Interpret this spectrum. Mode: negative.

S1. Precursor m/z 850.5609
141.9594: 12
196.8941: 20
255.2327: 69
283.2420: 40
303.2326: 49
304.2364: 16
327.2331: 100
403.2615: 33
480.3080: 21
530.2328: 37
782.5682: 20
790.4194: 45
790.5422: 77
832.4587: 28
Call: Main product ions: 327.2331 C22H31O2-, 303.2326 C20H31O2-, 255.2327 C16H31O2-. [M+HCOO]- of PC 16:0_22:6, C46H80NO8P (rule-based lipid annotation). RT = 641 s Collision energy 25.

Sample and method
Mass spectrometer: Thermo Q Exactive Plus Orbitrap
Study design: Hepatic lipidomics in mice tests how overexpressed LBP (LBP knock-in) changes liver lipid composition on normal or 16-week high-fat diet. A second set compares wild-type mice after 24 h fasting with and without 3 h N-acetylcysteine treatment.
This injection: run type: pooled QC; method: negative mode, reversed phase C18; material: Liver; chromatography: Reversed phase; ACQUITY UPLC CSH C18 (100 x 2.1mm,1.7um)
Project: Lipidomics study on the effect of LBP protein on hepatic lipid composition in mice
